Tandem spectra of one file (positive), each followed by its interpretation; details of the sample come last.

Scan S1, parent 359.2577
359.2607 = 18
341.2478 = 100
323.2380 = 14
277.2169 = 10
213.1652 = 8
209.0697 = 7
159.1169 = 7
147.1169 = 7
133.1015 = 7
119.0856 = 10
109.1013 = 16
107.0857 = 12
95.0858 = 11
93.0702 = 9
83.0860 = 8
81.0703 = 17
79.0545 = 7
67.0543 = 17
Composition C23H35O3+; not identified further. Confidence 0.99. Observed at 849 s. Collision energy 30.
Assigned peaks: m/z 359.2607 precursor | m/z 341.2478 C23H33O2+ | m/z 323.2380 C23H31O+ | m/z 277.2169 C18H29O2+ | m/z 159.1169 C12H15+ | m/z 147.1169 C11H15+ | m/z 133.1015 C10H13+ | m/z 119.0856 C9H11+ | m/z 109.1013 C8H13+ | m/z 107.0857 C8H11+ | m/z 95.0858 C7H11+ | m/z 93.0702 C7H9+ | m/z 83.0860 C6H11+ | m/z 81.0703 C6H9+ | m/z 79.0545 C6H7+ | m/z 67.0543 C5H7+

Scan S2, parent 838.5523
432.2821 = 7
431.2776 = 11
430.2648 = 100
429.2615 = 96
No confident match or formula. Observed at 858 s. Collision energy 30.

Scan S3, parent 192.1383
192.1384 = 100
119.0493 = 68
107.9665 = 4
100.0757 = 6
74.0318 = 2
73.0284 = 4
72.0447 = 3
Composition C12H18NO+; not identified further. Likely class: Benzene and substituted derivatives. Confidence 1.00. Observed at 848 s. Collision energy 30.
Assigned peaks: m/z 192.1384 precursor | m/z 119.0493 C8H7O+ | m/z 100.0757 C5H10NO+

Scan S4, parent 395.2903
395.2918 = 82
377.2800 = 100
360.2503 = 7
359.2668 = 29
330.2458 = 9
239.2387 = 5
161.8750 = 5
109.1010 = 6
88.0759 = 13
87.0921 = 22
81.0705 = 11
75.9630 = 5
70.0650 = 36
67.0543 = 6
Likely formula C22H38N2O4 ([M+H]+, ion C22H39N2O4+). Confidence 0.80. Observed at 844 s. Collision energy 30.
Assigned peaks: m/z 395.2918 precursor | m/z 377.2800 C22H37N2O3+ | m/z 109.1010 C8H13+ | m/z 88.0759 C4H10NO+ | m/z 87.0921 C4H11N2+ | m/z 81.0705 C6H9+ | m/z 70.0650 C4H8N+ | m/z 67.0543 C5H7+

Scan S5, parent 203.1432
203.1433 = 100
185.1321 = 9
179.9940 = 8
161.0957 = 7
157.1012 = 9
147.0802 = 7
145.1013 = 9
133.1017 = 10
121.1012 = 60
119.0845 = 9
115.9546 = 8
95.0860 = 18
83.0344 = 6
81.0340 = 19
Composition C14H19O+; not identified further. Confidence 0.96. Observed at 846 s. Collision energy 30.
Assigned peaks: m/z 203.1433 precursor | m/z 185.1321 C14H17+ | m/z 161.0957 C11H13O+ | m/z 157.1012 C12H13+ | m/z 147.0802 C10H11O+ | m/z 145.1013 C11H13+ | m/z 133.1017 C10H13+ | m/z 121.1012 C9H13+ | m/z 95.0860 C7H11+ | m/z 81.0340 C5H5O+

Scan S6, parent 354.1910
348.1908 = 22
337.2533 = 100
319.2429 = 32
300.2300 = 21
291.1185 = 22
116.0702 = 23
Not annotated. Observed at 841 s. Collision energy 30.

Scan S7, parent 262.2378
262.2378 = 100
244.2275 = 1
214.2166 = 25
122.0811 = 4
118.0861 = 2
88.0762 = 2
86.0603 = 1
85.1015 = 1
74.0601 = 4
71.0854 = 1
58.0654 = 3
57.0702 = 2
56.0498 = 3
Composition C14H32NO3+; not identified further. Confidence 0.98. Observed at 835 s. Collision energy 30.
Assigned peaks: m/z 262.2378 precursor | m/z 244.2275 C14H30NO2+ | m/z 214.2166 C13H28NO+ | m/z 122.0811 C4H12NO3+ | m/z 118.0861 C5H12NO2+ | m/z 88.0762 C4H10NO+ | m/z 74.0601 C3H8NO+ | m/z 58.0654 C3H8N+ | m/z 57.0702 C4H9+ | m/z 56.0498 C3H6N+

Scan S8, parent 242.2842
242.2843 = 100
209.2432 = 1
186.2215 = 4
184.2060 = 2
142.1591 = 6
C16H36N, seen as [M]+; assigned to Tetrabutylammonium, CCCC[N+](CCCC)(CCCC)CCCC. Likely class: Organonitrogen compounds. Confidence 0.95. Observed at 848 s. Collision energy 30.
Assigned peaks: m/z 242.2843 precursor | m/z 186.2215 C12H28N+ | m/z 184.2060 C12H26N+ | m/z 142.1591 C9H20N+
Possible structures for C16H36N [M]+ (probability): Tetrabutylammonium, CCCC[N+](CCCC)(CCCC)CCCC: 0.95 | something else: 0.05

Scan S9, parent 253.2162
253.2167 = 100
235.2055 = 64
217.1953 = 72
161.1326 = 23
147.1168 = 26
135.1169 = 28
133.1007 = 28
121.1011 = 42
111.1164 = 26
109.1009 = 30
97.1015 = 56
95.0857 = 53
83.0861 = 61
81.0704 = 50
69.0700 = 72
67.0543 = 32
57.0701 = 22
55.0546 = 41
Composition C16H29O2+; not identified further. Likely class: Fatty Acyls. Confidence 1.00. Observed at 841 s. Collision energy 30.
Assigned peaks: m/z 253.2167 precursor | m/z 235.2055 C16H27O+ | m/z 217.1953 C16H25+ | m/z 135.1169 C10H15+ | m/z 133.1007 C10H13+ | m/z 121.1011 C9H13+ | m/z 111.1164 C8H15+ | m/z 109.1009 C8H13+ | m/z 97.1015 C7H13+ | m/z 95.0857 C7H11+ | m/z 83.0861 C6H11+ | m/z 81.0704 C6H9+ | m/z 69.0700 C5H9+ | m/z 67.0543 C5H7+ | m/z 57.0701 C4H9+ | m/z 55.0546 C4H7+

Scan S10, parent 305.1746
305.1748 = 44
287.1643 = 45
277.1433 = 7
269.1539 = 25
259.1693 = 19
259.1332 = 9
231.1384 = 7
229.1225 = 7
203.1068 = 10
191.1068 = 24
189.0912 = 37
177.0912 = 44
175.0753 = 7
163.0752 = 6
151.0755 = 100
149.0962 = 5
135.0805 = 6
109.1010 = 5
Composition C18H25O4+; not identified further. Likely class: Benzopyrans. Confidence 1.00. Observed at 856 s. Collision energy 30.
Assigned peaks: m/z 305.1748 precursor | m/z 287.1643 C18H23O3+ | m/z 277.1433 C16H21O4+ | m/z 269.1539 C18H21O2+ | m/z 259.1693 C17H23O2+ | m/z 259.1332 C16H19O3+ | m/z 231.1384 C15H19O2+ | m/z 229.1225 C15H17O2+ | m/z 203.1068 C13H15O2+ | m/z 191.1068 C12H15O2+ | m/z 189.0912 C12H13O2+ | m/z 177.0912 C11H13O2+ | m/z 175.0753 C11H11O2+ | m/z 163.0752 C10H11O2+ | m/z 151.0755 C9H11O2+ | m/z 149.0962 C10H13O+ | m/z 135.0805 C9H11O+ | m/z 109.1010 C8H13+

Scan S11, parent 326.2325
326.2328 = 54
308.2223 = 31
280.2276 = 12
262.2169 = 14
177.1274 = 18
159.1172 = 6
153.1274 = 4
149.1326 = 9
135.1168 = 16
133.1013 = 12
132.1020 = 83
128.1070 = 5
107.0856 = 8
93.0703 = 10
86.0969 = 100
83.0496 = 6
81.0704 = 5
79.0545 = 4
Likely formula C18H31NO4 ([M+H]+, ion C18H32NO4+). Confidence 0.70. Observed at 847 s. Collision energy 30.
Assigned peaks: m/z 326.2328 precursor | m/z 308.2223 C18H30NO3+ | m/z 280.2276 C17H30NO2+ | m/z 262.2169 C17H28NO+ | m/z 177.1274 C12H17O+ | m/z 159.1172 C12H15+ | m/z 153.1274 C10H17O+ | m/z 149.1326 C11H17+ | m/z 135.1168 C10H15+ | m/z 133.1013 C10H13+ | m/z 132.1020 C6H14NO2+ | m/z 128.1070 C7H14NO+ | m/z 107.0856 C8H11+ | m/z 93.0703 C7H9+ | m/z 86.0969 C5H12N+ | m/z 83.0496 C5H7O+ | m/z 81.0704 C6H9+ | m/z 79.0545 C6H7+
Possible structures for C18H31NO4 [M+H]+ (probability): N-<9,10-dihydrojasmonoyl>-(S)-isoleucine, CCCCCC1C(=O)CCC1CC(=O)NC(C(=O)O)C(C)CC: 0.21 | something else: 0.79

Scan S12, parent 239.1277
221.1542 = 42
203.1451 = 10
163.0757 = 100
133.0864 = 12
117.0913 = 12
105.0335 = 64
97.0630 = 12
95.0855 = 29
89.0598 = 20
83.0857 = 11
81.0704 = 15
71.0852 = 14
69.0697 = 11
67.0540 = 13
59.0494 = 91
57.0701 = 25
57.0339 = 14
Likely formula C13H18O4 ([M+H]+, ion C13H19O4+). Likely class: Benzene and substituted derivatives. Confidence 0.88. Observed at 833 s. Collision energy 30.
Assigned peaks: m/z 163.0757 C10H11O2+ | m/z 133.0864 C6H13O3+ | m/z 117.0913 C6H13O2+ | m/z 105.0335 C7H5O+ | m/z 95.0855 C7H11+ | m/z 89.0598 C4H9O2+ | m/z 83.0857 C6H11+ | m/z 81.0704 C6H9+ | m/z 71.0852 C5H11+ | m/z 69.0697 C5H9+ | m/z 67.0540 C5H7+ | m/z 59.0494 C3H7O+ | m/z 57.0701 C4H9+ | m/z 57.0339 C3H5O+

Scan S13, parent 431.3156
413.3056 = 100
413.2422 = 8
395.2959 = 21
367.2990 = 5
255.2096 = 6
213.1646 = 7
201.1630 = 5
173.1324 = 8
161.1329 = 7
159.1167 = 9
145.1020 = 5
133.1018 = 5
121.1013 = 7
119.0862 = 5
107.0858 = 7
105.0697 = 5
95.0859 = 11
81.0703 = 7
Composition C27H43O4+; not identified further. Likely class: Steroids and steroid derivatives. Confidence 1.00. Observed at 849 s. Collision energy 30.
Assigned peaks: m/z 413.3056 C27H41O3+ | m/z 395.2959 C27H39O2+ | m/z 367.2990 C26H39O+ | m/z 213.1646 C16H21+ | m/z 201.1630 C15H21+ | m/z 173.1324 C13H17+ | m/z 161.1329 C12H17+ | m/z 159.1167 C12H15+ | m/z 145.1020 C11H13+ | m/z 133.1018 C10H13+ | m/z 121.1013 C9H13+ | m/z 119.0862 C9H11+ | m/z 107.0858 C8H11+ | m/z 105.0697 C8H9+ | m/z 95.0859 C7H11+ | m/z 81.0703 C6H9+

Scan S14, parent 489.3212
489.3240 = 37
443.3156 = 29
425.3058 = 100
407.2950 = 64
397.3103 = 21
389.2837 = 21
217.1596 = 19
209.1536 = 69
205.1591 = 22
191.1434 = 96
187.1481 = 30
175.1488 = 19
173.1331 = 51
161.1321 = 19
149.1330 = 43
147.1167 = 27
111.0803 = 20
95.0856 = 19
Composition C29H45O6+; not identified further. Confidence 0.99. Observed at 834 s. Collision energy 30.
Assigned peaks: m/z 489.3240 precursor | m/z 443.3156 C28H43O4+ | m/z 425.3058 C28H41O3+ | m/z 407.2950 C28H39O2+ | m/z 397.3103 C27H41O2+ | m/z 389.2837 C28H37O+ | m/z 217.1596 C15H21O+ | m/z 209.1536 C13H21O2+ | m/z 205.1591 C14H21O+ | m/z 191.1434 C13H19O+ | m/z 187.1481 C14H19+ | m/z 175.1488 C13H19+ | m/z 173.1331 C13H17+ | m/z 161.1321 C12H17+ | m/z 149.1330 C11H17+ | m/z 147.1167 C11H15+ | m/z 111.0803 C7H11O+ | m/z 95.0856 C7H11+

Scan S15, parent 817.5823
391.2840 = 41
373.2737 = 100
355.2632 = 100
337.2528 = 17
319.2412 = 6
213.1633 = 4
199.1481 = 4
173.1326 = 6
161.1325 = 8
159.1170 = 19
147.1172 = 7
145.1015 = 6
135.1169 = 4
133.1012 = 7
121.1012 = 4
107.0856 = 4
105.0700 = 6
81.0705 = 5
Composition C48H81O10+; not identified further. Likely class: Steroids and steroid derivatives. Confidence 1.00. Observed at 858 s. Collision energy 30.
Assigned peaks: m/z 391.2840 C24H39O4+ | m/z 373.2737 C24H37O3+ | m/z 355.2632 C24H35O2+ | m/z 337.2528 C24H33O+ | m/z 319.2412 C24H31+ | m/z 213.1633 C16H21+ | m/z 199.1481 C15H19+ | m/z 173.1326 C13H17+ | m/z 161.1325 C12H17+ | m/z 159.1170 C12H15+ | m/z 147.1172 C11H15+ | m/z 145.1015 C11H13+ | m/z 135.1169 C10H15+ | m/z 133.1012 C10H13+ | m/z 105.0700 C8H9+ | m/z 81.0705 C6H9+

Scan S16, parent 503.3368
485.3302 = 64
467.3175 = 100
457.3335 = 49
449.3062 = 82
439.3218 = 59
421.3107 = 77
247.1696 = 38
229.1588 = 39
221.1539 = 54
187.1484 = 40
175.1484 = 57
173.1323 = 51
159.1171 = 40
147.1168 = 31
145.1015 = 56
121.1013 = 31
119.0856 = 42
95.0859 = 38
Composition C30H47O6+; not identified further. Confidence 1.00. Observed at 834 s. Collision energy 30.
Assigned peaks: m/z 467.3175 C30H43O4+ | m/z 449.3062 C30H41O3+ | m/z 439.3218 C29H43O3+ | m/z 421.3107 C29H41O2+ | m/z 247.1696 C16H23O2+ | m/z 229.1588 C16H21O+ | m/z 221.1539 C14H21O2+ | m/z 187.1484 C14H19+ | m/z 175.1484 C13H19+ | m/z 173.1323 C13H17+ | m/z 159.1171 C12H15+ | m/z 147.1168 C11H15+ | m/z 145.1015 C11H13+ | m/z 121.1013 C9H13+ | m/z 119.0856 C9H11+ | m/z 95.0859 C7H11+

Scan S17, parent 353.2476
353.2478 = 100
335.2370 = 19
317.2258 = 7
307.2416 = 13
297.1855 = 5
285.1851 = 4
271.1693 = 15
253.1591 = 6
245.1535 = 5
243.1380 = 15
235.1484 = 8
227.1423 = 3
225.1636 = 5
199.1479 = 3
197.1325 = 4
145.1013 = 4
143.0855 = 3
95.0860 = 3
Composition C24H33O2+; not identified further. Likely class: Steroids and steroid derivatives. May be an in-source fragment. Confidence 1.00. Observed at 855 s. Collision energy 30.
Assigned peaks: m/z 353.2478 precursor | m/z 335.2370 C24H31O+ | m/z 317.2258 C24H29+ | m/z 307.2416 C23H31+ | m/z 297.1855 C20H25O2+ | m/z 285.1851 C19H25O2+ | m/z 271.1693 C18H23O2+ | m/z 253.1591 C18H21O+ | m/z 245.1535 C16H21O2+ | m/z 243.1380 C16H19O2+ | m/z 235.1484 C18H19+ | m/z 227.1423 C16H19O+ | m/z 225.1636 C17H21+ | m/z 199.1479 C15H19+ | m/z 197.1325 C15H17+ | m/z 145.1013 C11H13+ | m/z 143.0855 C11H11+ | m/z 95.0860 C7H11+

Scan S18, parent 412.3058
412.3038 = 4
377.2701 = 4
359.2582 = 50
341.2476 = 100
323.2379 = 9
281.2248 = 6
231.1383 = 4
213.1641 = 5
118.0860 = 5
Composition C23H42NO5+; not identified further. Likely class: Steroids and steroid derivatives. Confidence 1.00. Observed at 848 s. Collision energy 30.
Assigned peaks: m/z 412.3038 precursor | m/z 359.2582 C23H35O3+ | m/z 341.2476 C23H33O2+ | m/z 323.2379 C23H31O+ | m/z 213.1641 C16H21+

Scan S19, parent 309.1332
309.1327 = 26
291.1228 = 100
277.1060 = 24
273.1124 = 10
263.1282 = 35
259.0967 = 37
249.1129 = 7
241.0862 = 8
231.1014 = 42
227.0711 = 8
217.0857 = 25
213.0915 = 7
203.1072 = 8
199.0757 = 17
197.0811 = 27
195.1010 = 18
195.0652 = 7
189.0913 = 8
Likely formula C16H20O6 ([M+H]+, ion C16H21O6+). Likely class: Prenol lipids. Confidence 0.95. Observed at 841 s. Collision energy 30.
Assigned peaks: m/z 309.1327 precursor | m/z 291.1228 C16H19O5+ | m/z 273.1124 C16H17O4+ | m/z 263.1282 C15H19O4+ | m/z 259.0967 C15H15O4+ | m/z 249.1129 C14H17O4+ | m/z 241.0862 C15H13O3+ | m/z 231.1014 C14H15O3+ | m/z 227.0711 C14H11O3+ | m/z 217.0857 C13H13O3+ | m/z 213.0915 C14H13O2+ | m/z 203.1072 C13H15O2+ | m/z 199.0757 C13H11O2+ | m/z 197.0811 C10H13O4+ | m/z 195.1010 C11H15O3+ | m/z 195.0652 C10H11O4+ | m/z 189.0913 C12H13O2+
Possible structures for C16H20O6 [M+H]+ (probability): COC1=C(OC)C(=O)C(CCC2(C)CCC(=O)O2)=C(C)C1=O: 0.30 | COC1=C(OC)C(=O)C(CC=C(C)CCC(=O)O)=C(C)C1=O: 0.17 | COCC12C(=O)C(OC)=CC(=O)C1CC=C(C)C2CC(=O)O: 0.09 | C=CCC1=C(C(C)(C)CC(=O)O)C(=O)C(OC)=C(OC)C1=O: 0.04 | something else: 0.40

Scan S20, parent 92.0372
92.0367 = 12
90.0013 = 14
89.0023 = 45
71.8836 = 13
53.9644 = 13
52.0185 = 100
No annotation. Observed at 854 s. Collision energy 30.

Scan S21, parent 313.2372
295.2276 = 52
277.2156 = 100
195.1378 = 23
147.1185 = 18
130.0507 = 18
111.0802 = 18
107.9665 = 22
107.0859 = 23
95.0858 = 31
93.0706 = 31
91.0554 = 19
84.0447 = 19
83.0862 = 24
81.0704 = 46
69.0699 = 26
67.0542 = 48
Composition C18H33O4+; not identified further. Likely class: Fatty Acyls. Confidence 1.00. Observed at 832 s. Collision energy 30.
Assigned peaks: m/z 295.2276 C18H31O3+ | m/z 277.2156 C18H29O2+ | m/z 195.1378 C12H19O2+ | m/z 111.0802 C7H11O+ | m/z 107.0859 C8H11+ | m/z 95.0858 C7H11+ | m/z 93.0706 C7H9+ | m/z 83.0862 C6H11+ | m/z 81.0704 C6H9+ | m/z 69.0699 C5H9+ | m/z 67.0542 C5H7+

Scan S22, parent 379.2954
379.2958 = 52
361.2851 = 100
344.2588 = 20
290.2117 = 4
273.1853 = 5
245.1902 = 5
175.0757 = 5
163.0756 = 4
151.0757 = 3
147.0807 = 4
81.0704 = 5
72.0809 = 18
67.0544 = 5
Likely formula C22H38N2O3 ([M+H]+, ion C22H39N2O3+). Confidence 0.89. Observed at 853 s. Collision energy 30.
Assigned peaks: m/z 379.2958 precursor | m/z 361.2851 C22H37N2O2+ | m/z 344.2588 C22H34NO2+ | m/z 290.2117 C18H28NO2+ | m/z 245.1902 C17H25O+ | m/z 175.0757 C11H11O2+ | m/z 163.0756 C10H11O2+ | m/z 147.0807 C10H11O+ | m/z 81.0704 C6H9+ | m/z 72.0809 C4H10N+ | m/z 67.0544 C5H7+

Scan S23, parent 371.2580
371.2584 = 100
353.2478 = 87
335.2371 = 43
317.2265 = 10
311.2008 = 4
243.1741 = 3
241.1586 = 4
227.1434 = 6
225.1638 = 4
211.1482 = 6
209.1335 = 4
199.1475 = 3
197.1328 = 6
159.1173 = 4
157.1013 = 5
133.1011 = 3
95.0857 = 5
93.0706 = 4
Composition C24H35O3+; not identified further. Likely class: Steroids and steroid derivatives. Confidence 1.00. Observed at 852 s. Collision energy 30.
Assigned peaks: m/z 371.2584 precursor | m/z 353.2478 C24H33O2+ | m/z 335.2371 C24H31O+ | m/z 317.2265 C24H29+ | m/z 311.2008 C21H27O2+ | m/z 241.1586 C17H21O+ | m/z 227.1434 C16H19O+ | m/z 225.1638 C17H21+ | m/z 211.1482 C16H19+ | m/z 209.1335 C16H17+ | m/z 197.1328 C15H17+ | m/z 159.1173 C12H15+ | m/z 157.1013 C12H13+ | m/z 95.0857 C7H11+ | m/z 93.0706 C7H9+

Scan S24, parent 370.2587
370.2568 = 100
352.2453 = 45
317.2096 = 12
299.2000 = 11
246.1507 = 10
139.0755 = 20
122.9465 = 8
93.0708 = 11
Unknown. Observed at 853 s. Collision energy 30.

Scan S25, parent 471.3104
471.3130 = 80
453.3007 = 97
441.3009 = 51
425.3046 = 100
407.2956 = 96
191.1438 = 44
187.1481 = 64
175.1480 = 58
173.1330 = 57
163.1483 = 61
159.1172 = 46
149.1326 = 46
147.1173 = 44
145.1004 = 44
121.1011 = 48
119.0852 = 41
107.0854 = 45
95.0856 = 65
Composition C29H43O5+; not identified further. Confidence 0.99. Observed at 843 s. Collision energy 30.
Assigned peaks: m/z 471.3130 precursor | m/z 453.3007 C29H41O4+ | m/z 441.3009 C28H41O4+ | m/z 425.3046 C28H41O3+ | m/z 407.2956 C28H39O2+ | m/z 191.1438 C13H19O+ | m/z 187.1481 C14H19+ | m/z 175.1480 C13H19+ | m/z 173.1330 C13H17+ | m/z 163.1483 C12H19+ | m/z 159.1172 C12H15+ | m/z 149.1326 C11H17+ | m/z 147.1173 C11H15+ | m/z 145.1004 C11H13+ | m/z 121.1011 C9H13+ | m/z 119.0852 C9H11+ | m/z 107.0854 C8H11+ | m/z 95.0856 C7H11+

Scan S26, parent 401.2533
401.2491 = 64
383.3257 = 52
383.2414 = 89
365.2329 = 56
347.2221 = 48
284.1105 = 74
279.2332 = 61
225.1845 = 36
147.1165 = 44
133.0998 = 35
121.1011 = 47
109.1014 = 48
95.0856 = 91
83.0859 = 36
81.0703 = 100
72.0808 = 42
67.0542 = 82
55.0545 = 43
Composition C21H37O7+; not identified further. Confidence 0.99. Observed at 834 s. Collision energy 30.
Assigned peaks: m/z 401.2491 precursor | m/z 365.2329 C21H33O5+ | m/z 347.2221 C21H31O4+ | m/z 225.1845 C14H25O2+ | m/z 147.1165 C11H15+ | m/z 121.1011 C9H13+ | m/z 109.1014 C8H13+ | m/z 95.0856 C7H11+ | m/z 83.0859 C6H11+ | m/z 81.0703 C6H9+ | m/z 67.0542 C5H7+ | m/z 55.0545 C4H7+

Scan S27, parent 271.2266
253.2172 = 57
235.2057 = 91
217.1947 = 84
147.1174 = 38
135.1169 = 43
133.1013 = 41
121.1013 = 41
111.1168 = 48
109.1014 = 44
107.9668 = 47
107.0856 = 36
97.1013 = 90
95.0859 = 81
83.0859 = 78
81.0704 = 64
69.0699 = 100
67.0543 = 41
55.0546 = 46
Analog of 12-Hydroxy lauric acid (O=C(O)CCCCCCCCCCCO); mass difference +54.0470, +C4H6. Ion C16H31O3+, neutral C16H30O3. Treat the relationship as a lead only. Observed at 841 s. Collision energy 30.
Assigned peaks: m/z 253.2172 C16H29O2+ | m/z 235.2057 C16H27O+ | m/z 217.1947 C16H25+ | m/z 147.1174 C11H15+ | m/z 135.1169 C10H15+ | m/z 133.1013 C10H13+ | m/z 121.1013 C9H13+ | m/z 111.1168 C8H15+ | m/z 109.1014 C8H13+ | m/z 107.0856 C8H11+ | m/z 97.1013 C7H13+ | m/z 95.0859 C7H11+ | m/z 83.0859 C6H11+ | m/z 81.0704 C6H9+ | m/z 69.0699 C5H9+ | m/z 67.0543 C5H7+ | m/z 55.0546 C4H7+

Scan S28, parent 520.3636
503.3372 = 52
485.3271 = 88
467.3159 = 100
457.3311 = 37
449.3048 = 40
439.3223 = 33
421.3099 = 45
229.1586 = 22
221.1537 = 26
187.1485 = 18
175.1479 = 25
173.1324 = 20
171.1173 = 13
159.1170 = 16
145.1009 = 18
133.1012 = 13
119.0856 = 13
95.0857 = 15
Likely formula C30H46O6 ([M+NH4]+, ion C30H50NO6+). Confidence 0.99. Observed at 834 s. Collision energy 30.
Assigned peaks: m/z 503.3372 C30H47O6+ | m/z 485.3271 C30H45O5+ | m/z 467.3159 C30H43O4+ | m/z 457.3311 C29H45O4+ | m/z 449.3048 C30H41O3+ | m/z 439.3223 C29H43O3+ | m/z 421.3099 C29H41O2+ | m/z 229.1586 C16H21O+ | m/z 221.1537 C14H21O2+ | m/z 187.1485 C14H19+ | m/z 175.1479 C13H19+ | m/z 173.1324 C13H17+ | m/z 171.1173 C13H15+ | m/z 159.1170 C12H15+ | m/z 145.1009 C11H13+ | m/z 133.1012 C10H13+ | m/z 119.0856 C9H11+ | m/z 95.0857 C7H11+

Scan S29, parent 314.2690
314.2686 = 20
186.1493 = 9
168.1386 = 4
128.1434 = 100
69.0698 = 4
Composition C18H36NO3+; not identified further. Confidence 0.99. Observed at 837 s. Collision energy 30.
Assigned peaks: m/z 314.2686 precursor | m/z 186.1493 C10H20NO2+ | m/z 128.1434 C8H18N+

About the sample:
Acquired on: Thermo Q Exactive Orbitrap
Study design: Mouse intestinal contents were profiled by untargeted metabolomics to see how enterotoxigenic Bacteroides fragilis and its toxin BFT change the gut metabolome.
Run type: pooled QC
Sample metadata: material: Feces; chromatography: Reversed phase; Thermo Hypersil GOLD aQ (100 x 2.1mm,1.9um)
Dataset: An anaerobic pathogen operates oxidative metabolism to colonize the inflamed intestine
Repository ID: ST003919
